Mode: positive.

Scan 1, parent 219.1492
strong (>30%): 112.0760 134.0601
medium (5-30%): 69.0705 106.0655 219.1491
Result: C13H19N2O+; most likely C13H18N2O as [M+H]+. No structure assigned. Confidence 0.96. Eluted at 2.3 min.
Annotated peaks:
  69.0705: C5H9+
  106.0655: C7H8N+
  112.0760: C6H10NO+
  134.0601: C8H8NO+ (C5H11N lost)
  219.1491: C13H19N2O+ (precursor)
Ranked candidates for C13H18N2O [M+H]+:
  N-methyl-N-phenylpiperidine-1-carboxamide, CN(C(=O)N1CCCCC1)c1ccccc1 (0.17)
  not listed (0.83)

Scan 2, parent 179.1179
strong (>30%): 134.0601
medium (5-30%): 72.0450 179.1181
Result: The ion is C10H15N2O+. Likely class: Benzene and substituted derivatives. Confidence 0.99. Eluted at 2.5 min.
Annotated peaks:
  72.0450: C3H6NO+
  134.0601: C8H8NO+ (C2H7N lost)
  179.1181: C10H15N2O+ (precursor)

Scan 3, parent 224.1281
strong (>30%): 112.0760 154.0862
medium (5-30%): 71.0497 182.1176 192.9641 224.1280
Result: The ion is C12H18NO3+. Confidence 0.99. Eluted at 2.4 min.
Annotated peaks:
  71.0497: C4H7O+
  112.0760: C6H10NO+
  154.0862: C8H12NO2+ (C4H6O lost)
  182.1176: C10H16NO2+ (C2H2O lost)
  224.1280: C12H18NO3+ (precursor)

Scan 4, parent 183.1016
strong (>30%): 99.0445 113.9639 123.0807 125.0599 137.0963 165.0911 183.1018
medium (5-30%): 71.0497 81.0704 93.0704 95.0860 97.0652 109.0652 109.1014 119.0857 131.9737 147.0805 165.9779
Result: The ion is C10H15O3+. Confidence 1.00. Eluted at 2.5 min.
Annotated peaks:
  71.0497: C4H7O+
  81.0704: C6H9+
  93.0704: C7H9+ (C3H6O3 lost)
  95.0860: C7H11+ (C3H4O3 lost)
  97.0652: C6H9O+ (C4H6O2 lost)
  99.0445: C5H7O2+ (C5H8O lost)
  109.0652: C7H9O+ (C3H6O2 lost)
  109.1014: C8H13+ (C2H2O3 lost)
  119.0857: C9H11+ (CH2O2 + H2O lost)
  123.0807: C8H11O+ (C2H4O2 lost)
  125.0599: C7H9O2+ (C3H6O lost)
  137.0963: C9H13O+ (CH2O2 lost)
  147.0805: C10H11O+ (2 H2O lost)
  165.0911: C10H13O2+ (H2O lost)
  183.1018: C10H15O3+ (precursor)

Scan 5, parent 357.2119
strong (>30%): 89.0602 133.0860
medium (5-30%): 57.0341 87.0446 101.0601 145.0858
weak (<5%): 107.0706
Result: C15H33O9+; most likely C15H32O9 as [M+H]+. No structure assigned. Likely class: Glycerolipids. Confidence 0.98. Eluted at 2.4 min.
Annotated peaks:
  57.0341: C3H5O+
  87.0446: C4H7O2+
  89.0602: C4H9O2+
  101.0601: C5H9O2+
  107.0706: C4H11O3+
  133.0860: C6H13O3+
  145.0858: C7H13O3+
Ranked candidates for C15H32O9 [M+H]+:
  1,3-bis[2-[2-(2-hydroxyethoxy)ethoxy]ethoxy]propan-2-ol, OCCOCCOCCOCC(O)COCCOCCOCCO (0.10)
  OCCOCCOCCOCCOCC(O)COCCOCCO (in silico) (0.07)
  not listed (0.83)

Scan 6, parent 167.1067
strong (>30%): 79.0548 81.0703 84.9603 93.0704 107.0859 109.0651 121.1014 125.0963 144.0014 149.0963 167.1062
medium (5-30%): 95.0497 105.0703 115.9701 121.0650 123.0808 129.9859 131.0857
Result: The ion is C10H15O2+. Confidence 1.00. Eluted at 2.3 min.
Annotated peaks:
  79.0548: C6H7+ (C4H8O2 lost)
  81.0703: C6H9+ (C4H6O2 lost)
  93.0704: C7H9+ (C3H6O2 lost)
  95.0497: C6H7O+ (C4H8O lost)
  105.0703: C8H9+ (C2H6O2 lost)
  107.0859: C8H11+ (C2H4O2 lost)
  109.0651: C7H9O+ (C3H6O lost)
  121.0650: C8H9O+ (C2H6O lost)
  121.1014: C9H13+ (CH2O2 lost)
  123.0808: C8H11O+ (C2H4O lost)
  125.0963: C8H13O+ (C2H2O lost)
  131.0857: C10H11+ (2 H2O lost)
  149.0963: C10H13O+ (H2O lost)
  167.1062: C10H15O2+ (precursor)

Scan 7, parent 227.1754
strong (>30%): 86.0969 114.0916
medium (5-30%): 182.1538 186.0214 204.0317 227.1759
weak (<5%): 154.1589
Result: The ion is C12H23N2O2+. Confidence 0.99. Eluted at 2.4 min.
Annotated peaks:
  86.0969: C5H12N+
  114.0916: C6H12NO+
  154.1589: C10H20N+ (C2H3NO2 lost)
  182.1538: C11H20NO+ (CH3NO lost)
  227.1759: C12H23N2O2+ (precursor)

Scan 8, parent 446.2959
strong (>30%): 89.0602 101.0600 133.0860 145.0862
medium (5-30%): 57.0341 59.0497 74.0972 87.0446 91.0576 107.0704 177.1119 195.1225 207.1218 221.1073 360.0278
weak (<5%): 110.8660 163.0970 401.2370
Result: C19H44NO10+; most likely C19H40O10 as [M+NH4]+. No structure assigned. Confidence 0.92. Eluted at 2.5 min.
Annotated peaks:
  57.0341: C3H5O+
  59.0497: C3H7O+
  87.0446: C4H7O2+
  89.0602: C4H9O2+
  101.0600: C5H9O2+
  107.0704: C4H11O3+
  133.0860: C6H13O3+
  145.0862: C7H13O3+
  163.0970: C7H15O4+
  177.1119: C8H17O4+
  195.1225: C8H19O5+

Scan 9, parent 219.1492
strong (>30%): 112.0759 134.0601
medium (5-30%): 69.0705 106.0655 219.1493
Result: C13H19N2O+; most likely C13H18N2O as [M+H]+. No structure assigned. Confidence 0.96. Eluted at 2.4 min.
Annotated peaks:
  69.0705: C5H9+
  106.0655: C7H8N+
  112.0759: C6H10NO+
  134.0601: C8H8NO+ (C5H11N lost)
  219.1493: C13H19N2O+ (precursor)
Ranked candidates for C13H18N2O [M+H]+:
  N-methyl-N-phenylpiperidine-1-carboxamide, CN(C(=O)N1CCCCC1)c1ccccc1 (0.17)
  not listed (0.83)

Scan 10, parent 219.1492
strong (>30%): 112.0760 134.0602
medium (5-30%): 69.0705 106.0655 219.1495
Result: C13H19N2O+; most likely C13H18N2O as [M+H]+. No structure assigned. Confidence 0.96. Eluted at 2.5 min.
Annotated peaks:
  69.0705: C5H9+
  106.0655: C7H8N+
  112.0760: C6H10NO+
  134.0602: C8H8NO+ (C5H11N lost)
  219.1495: C13H19N2O+ (precursor)
Ranked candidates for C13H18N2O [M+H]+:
  N-methyl-N-phenylpiperidine-1-carboxamide, CN(C(=O)N1CCCCC1)c1ccccc1 (0.17)
  not listed (0.83)

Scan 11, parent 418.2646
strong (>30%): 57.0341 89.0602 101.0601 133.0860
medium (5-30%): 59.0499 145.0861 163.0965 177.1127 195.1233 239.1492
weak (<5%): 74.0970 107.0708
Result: C17H40NO10+; most likely C17H36O10 as [M+NH4]+. No structure assigned. Likely class: Glycerolipids. Confidence 0.96. Eluted at 2.5 min.
Annotated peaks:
  57.0341: C3H5O+
  59.0499: C3H7O+
  89.0602: C4H9O2+
  101.0601: C5H9O2+
  107.0708: C4H11O3+
  133.0860: C6H13O3+
  145.0861: C7H13O3+
  163.0965: C7H15O4+
  177.1127: C8H17O4+
  195.1233: C8H19O5+
  239.1492: C10H23O6+
Ranked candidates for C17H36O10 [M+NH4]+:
  OCCOCCOCCOCCOCCOCC(O)COCCOCCO (in silico) (0.08)
  OCCOCCOCCOCCOCC(O)COCCOCCOCCO (in silico) (0.07)
  not listed (0.85)

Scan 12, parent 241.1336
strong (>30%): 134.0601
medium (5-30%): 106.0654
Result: C15H17N2O+; most likely C15H16N2O as [M+H]+. No structure assigned. Confidence 0.72. Eluted at 2.4 min.
Annotated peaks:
  106.0654: C7H8N+
  134.0601: C8H8NO+
Ranked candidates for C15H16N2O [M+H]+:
  1,3-Dimethyl-1,3-diphenylurea, CN(C(=O)N(C)c1ccccc1)c1ccccc1 (0.37)
  not listed (0.63)

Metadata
Instrument: Q Exactive HF
Preparation in this study: Culture supernatant extracted by solid phase extraction (PPL); untargeted LC-MS/MS on Q Exactive HF.
Material: culture supernatant
Extract: solid phase extraction (PPL)
Project: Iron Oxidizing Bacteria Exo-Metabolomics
